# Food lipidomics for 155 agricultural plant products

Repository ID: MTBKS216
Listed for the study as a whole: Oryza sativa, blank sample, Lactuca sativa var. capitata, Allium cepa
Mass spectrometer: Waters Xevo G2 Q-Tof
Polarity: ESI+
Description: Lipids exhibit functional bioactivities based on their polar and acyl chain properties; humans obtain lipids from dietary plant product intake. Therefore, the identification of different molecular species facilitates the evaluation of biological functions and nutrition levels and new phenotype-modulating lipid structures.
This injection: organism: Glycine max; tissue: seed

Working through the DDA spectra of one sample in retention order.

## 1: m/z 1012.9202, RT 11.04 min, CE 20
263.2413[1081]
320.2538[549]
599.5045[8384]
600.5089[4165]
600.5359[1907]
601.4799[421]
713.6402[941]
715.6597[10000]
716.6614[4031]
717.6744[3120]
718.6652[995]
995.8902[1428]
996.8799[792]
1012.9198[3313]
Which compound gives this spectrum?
Lipid: TG 62:4 (C65H118O6, [M+NH4]+).
Annotated peaks: 599.5045: C39H67O4+; 600.5359: C39H70NO3+; 601.4799: C38H65O5+; 713.6402: C47H85O4+; 715.6597: C47H87O4+; 717.6744: C47H89O4+; 1012.9198: C65H122NO6+ (precursor)

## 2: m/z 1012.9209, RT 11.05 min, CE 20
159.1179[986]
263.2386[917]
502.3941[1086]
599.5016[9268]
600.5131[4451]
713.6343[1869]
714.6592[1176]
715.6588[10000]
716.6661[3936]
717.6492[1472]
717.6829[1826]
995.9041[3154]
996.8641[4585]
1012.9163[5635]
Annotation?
Level 3: TG 62:4 | C65H118O6 | [M+NH4]+.
Annotated peaks: 263.2386: C18H31O+; 599.5016: C39H67O4+; 600.5131: C39H68O4+•; 713.6343: C46H83NO4+•; 714.6592: C43H88NO6+; 715.6588: C47H87O4+; 716.6661: C47H88O4+•; 995.9041: C65H119O6+ loss of NH3; 1012.9163: C65H122NO6+ (precursor)

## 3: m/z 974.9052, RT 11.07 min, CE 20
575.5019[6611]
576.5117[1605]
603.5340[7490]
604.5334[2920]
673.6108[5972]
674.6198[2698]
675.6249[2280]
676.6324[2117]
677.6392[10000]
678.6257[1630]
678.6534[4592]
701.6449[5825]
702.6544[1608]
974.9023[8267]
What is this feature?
Precursor ion composition C62H120NO6+; no structure assigned.
Annotated peaks: 575.5019: C37H67O4+; 576.5117: C37H68O4+•; 603.5340: C39H71O4+; 604.5334: C38H70NO4+; 673.6108: C44H81O4+; 674.6198: C44H82O4+•; 675.6249: C44H83O4+; 701.6449: C46H85O4+; 702.6544: C46H86O4+•; 974.9023: C62H120NO6+ (precursor)

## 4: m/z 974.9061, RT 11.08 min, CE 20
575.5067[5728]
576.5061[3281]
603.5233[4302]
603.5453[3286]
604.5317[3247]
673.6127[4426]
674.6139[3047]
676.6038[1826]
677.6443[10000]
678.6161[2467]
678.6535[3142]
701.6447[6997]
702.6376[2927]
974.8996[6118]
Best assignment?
Formula only (level 4): ion C62H120NO6+; adduct uncertain.
Annotated peaks: 575.5067: C37H67O4+; 603.5233: C38H69NO4+•; 604.5317: C38H70NO4+; 673.6127: C44H81O4+; 676.6038: C43H80O5+•; 677.6443: C44H85O4+; 701.6447: C46H85O4+; 702.6376: C45H84NO4+; 974.8996: C62H120NO6+ (precursor)

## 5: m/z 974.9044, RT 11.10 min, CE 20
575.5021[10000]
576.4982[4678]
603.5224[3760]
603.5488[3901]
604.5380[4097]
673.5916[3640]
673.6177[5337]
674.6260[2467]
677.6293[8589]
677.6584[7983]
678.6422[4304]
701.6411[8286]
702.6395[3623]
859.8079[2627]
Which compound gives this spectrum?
Ion formula C62H120NO6+; adduct and structure open. Class: Glycerolipids.
Annotated peaks: 575.5021: C37H67O4+; 576.4982: C36H66NO4+; 603.5224: C38H69NO4+•; 674.6260: C40H84NO6+; 678.6422: C43H84NO4+; 701.6411: C46H85O4+; 702.6395: C45H84NO4+; 859.8079: C56H107O5+

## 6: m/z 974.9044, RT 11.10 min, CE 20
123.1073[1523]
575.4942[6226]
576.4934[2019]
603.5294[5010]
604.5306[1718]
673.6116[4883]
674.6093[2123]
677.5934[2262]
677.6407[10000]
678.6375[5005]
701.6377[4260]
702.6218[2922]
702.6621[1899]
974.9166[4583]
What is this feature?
Ion formula C62H120NO6+; adduct and structure open. Class: Glycerolipids.
Annotated peaks: 575.4942: C36H65NO4+•; 673.6116: C44H81O4+; 674.6093: C43H80NO4+; 677.5934: C42H79NO5+•; 677.6407: C44H85O4+; 678.6375: C43H84NO4+; 702.6621: C42H88NO6+; 974.9166: C62H120NO6+ (precursor)

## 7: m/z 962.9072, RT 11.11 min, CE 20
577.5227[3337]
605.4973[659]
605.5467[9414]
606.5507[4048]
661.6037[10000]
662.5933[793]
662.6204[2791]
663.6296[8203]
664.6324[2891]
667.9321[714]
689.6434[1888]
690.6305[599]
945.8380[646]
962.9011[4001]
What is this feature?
Ion formula C61H120NO6+; adduct and structure open. Class: Glycerolipids.
Annotated peaks: 577.5227: C37H69O4+; 605.5467: C39H73O4+; 661.6037: C42H79NO4+•; 663.6296: C43H83O4+; 689.6434: C45H85O4+; 962.9011: C61H120NO6+ (precursor)

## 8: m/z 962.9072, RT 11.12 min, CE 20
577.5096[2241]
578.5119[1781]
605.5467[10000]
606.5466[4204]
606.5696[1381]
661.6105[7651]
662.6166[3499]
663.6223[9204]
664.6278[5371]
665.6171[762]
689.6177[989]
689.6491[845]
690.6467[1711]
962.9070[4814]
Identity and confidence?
Ion formula C61H120NO6+; adduct and structure open. Class: Glycerolipids.
Annotated peaks: 577.5096: C36H67NO4+•; 578.5119: C36H68NO4+; 605.5467: C39H73O4+; 606.5466: C38H72NO4+; 661.6105: C43H81O4+; 664.6278: C42H82NO4+; 962.9070: C61H120NO6+ (precursor)
